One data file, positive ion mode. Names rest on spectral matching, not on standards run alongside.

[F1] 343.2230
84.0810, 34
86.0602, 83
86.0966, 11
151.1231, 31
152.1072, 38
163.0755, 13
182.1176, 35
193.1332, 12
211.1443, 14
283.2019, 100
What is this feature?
Ion C17H31N2O5+, likely [M+H]+ of C17H30N2O5; structure open. Estimated probability 0.78. It comes off at 2.4 min.
Assigned peaks: 283.2019: C15H27N2O3+ loss of C2H4O2; 211.1443: C11H19N2O2+ loss of C6H12O3; 193.1332: C11H17N2O+ loss of C6H14O4; 182.1176: C10H16NO2+ loss of C7H15NO3; 163.0755: C10H11O2+ loss of C7H20N2O3; 152.1072: C9H14NO+ loss of C8H17NO4; 151.1231: C9H15N2+ loss of C8H16O5; 86.0966: C5H12N+; 86.0602: C4H8NO+; 84.0810: C5H10N+

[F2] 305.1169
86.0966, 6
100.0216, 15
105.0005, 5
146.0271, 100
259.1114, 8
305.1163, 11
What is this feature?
Ion C12H21N2O5S+, likely [M+H]+ of C12H20N2O5S; structure open. Likely class: Carboxylic acids and derivatives. Estimated probability 0.99. It comes off at 2.4 min.
Assigned peaks: 305.1163: C12H21N2O5S+ (precursor); 259.1114: C11H19N2O3S+ loss of CH2O2; 146.0271: C5H8NO2S+ loss of C7H13NO3; 105.0005: C3H5O2S+; 100.0216: C4H6NS+; 86.0966: C5H12N+

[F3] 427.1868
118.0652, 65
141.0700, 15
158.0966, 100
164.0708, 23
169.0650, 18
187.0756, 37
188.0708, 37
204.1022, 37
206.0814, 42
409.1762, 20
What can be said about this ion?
Ion C23H27N2O6+, likely [M+H]+ of C23H26N2O6; structure open. Likely class: Carboxylic acids and derivatives. Estimated probability 0.94. It comes off at 2.6 min.
Assigned peaks: 409.1762: C23H25N2O5+ loss of H2O; 206.0814: C11H12NO3+; 204.1022: C12H14NO2+; 188.0708: C11H10NO2+; 187.0756: C12H11O2+; 169.0650: C12H9O+; 164.0708: C9H10NO2+; 158.0966: C11H12N+; 141.0700: C11H9+; 118.0652: C8H8N+

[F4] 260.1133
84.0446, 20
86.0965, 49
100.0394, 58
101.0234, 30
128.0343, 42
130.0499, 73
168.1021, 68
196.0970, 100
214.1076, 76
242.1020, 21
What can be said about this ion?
Ion C11H18NO6+, likely [M+H]+ of C11H17NO6; structure open. Likely class: Carboxylic acids and derivatives. Estimated probability 0.99. It comes off at 2.6 min.
Assigned peaks: 242.1020: C11H16NO5+ loss of H2O; 214.1076: C10H16NO4+ loss of CH2O2; 196.0970: C10H14NO3+ loss of CH2O2 + H2O; 168.1021: C9H14NO2+ loss of C2H4O4; 130.0499: C5H8NO3+ loss of C6H10O3; 128.0343: C5H6NO3+ loss of C6H12O3; 101.0234: C4H5O3+ loss of C7H13NO3; 100.0394: C4H6NO2+ loss of C7H12O4; 86.0965: C5H12N+ loss of C6H6O6; 84.0446: C4H6NO+ loss of C7H12O5
Structure candidates for C11H17NO6 [M+H]+, most likely first: CC(C)CC(NC(=O)C(=O)CCC(=O)O)C(=O)O (in silico) (0.07); CCC(C)C(NC(=O)C(=O)CCC(=O)O)C(=O)O (in silico) (0.04); not listed (0.89)

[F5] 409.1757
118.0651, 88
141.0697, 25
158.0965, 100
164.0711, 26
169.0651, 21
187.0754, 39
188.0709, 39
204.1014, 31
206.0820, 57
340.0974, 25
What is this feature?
Composition C23H25N2O5+; not identified further. Likely class: Carboxylic acids and derivatives. Estimated probability 0.94. It comes off at 2.6 min.
Assigned peaks: 206.0820: C11H12NO3+; 204.1014: C12H14NO2+; 188.0709: C11H10NO2+; 187.0754: C12H11O2+; 169.0651: C12H9O+; 164.0711: C9H10NO2+; 158.0965: C11H12N+; 141.0697: C11H9+; 118.0651: C8H8N+

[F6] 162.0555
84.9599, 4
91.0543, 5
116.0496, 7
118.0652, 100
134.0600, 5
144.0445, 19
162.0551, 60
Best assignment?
C9H7NO2, seen as [M+H]+. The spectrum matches Indole-3-carboxylic acid, O=C(O)c1c[nH]c2ccccc12 (MSI level 2). (Organoheterocyclic compounds / Indoles and derivatives). It comes off at 2.6 min.
Assigned peaks: 162.0551: C9H8NO2+ (precursor); 144.0445: C9H6NO+ loss of H2O; 134.0600: C8H8NO+ loss of CO; 118.0652: C8H8N+ loss of CO2; 116.0496: C8H6N+ loss of CH2O2; 91.0543: C7H7+ loss of C2HNO2

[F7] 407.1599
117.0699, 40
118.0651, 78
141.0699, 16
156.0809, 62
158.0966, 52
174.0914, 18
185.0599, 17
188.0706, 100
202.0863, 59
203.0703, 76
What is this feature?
Composition C23H23N2O5+; not identified further. Another ion of the same compound would help confirm this. Estimated probability 0.93. It comes off at 2.7 min.
Assigned peaks: 203.0703: C12H11O3+; 202.0863: C12H12NO2+; 188.0706: C11H10NO2+; 185.0599: C12H9O2+; 174.0914: C11H12NO+; 158.0966: C11H12N+; 156.0809: C11H10N+; 141.0699: C11H9+; 118.0651: C8H8N+; 117.0699: C9H9+

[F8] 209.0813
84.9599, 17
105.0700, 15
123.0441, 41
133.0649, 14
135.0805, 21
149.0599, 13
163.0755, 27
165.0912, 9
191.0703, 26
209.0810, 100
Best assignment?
Composition C11H13O4+; not identified further. Estimated probability 1.00. It comes off at 2.7 min.
Assigned peaks: 209.0810: C11H13O4+ (precursor); 191.0703: C11H11O3+ loss of H2O; 165.0912: C10H13O2+ loss of CO2; 163.0755: C10H11O2+ loss of CH2O2; 149.0599: C9H9O2+ loss of C2H4O2; 135.0805: C9H11O+ loss of C2H2O3; 133.0649: C9H9O+ loss of C2H4O3; 123.0441: C7H7O2+ loss of C4H6O2; 105.0700: C8H9+ loss of C3H4O4

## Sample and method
Organism or sample type: Bacillus subtilis
Mass spectrometer: Q Exactive
Title: Bacillus-Fungus interaction IV
Tags: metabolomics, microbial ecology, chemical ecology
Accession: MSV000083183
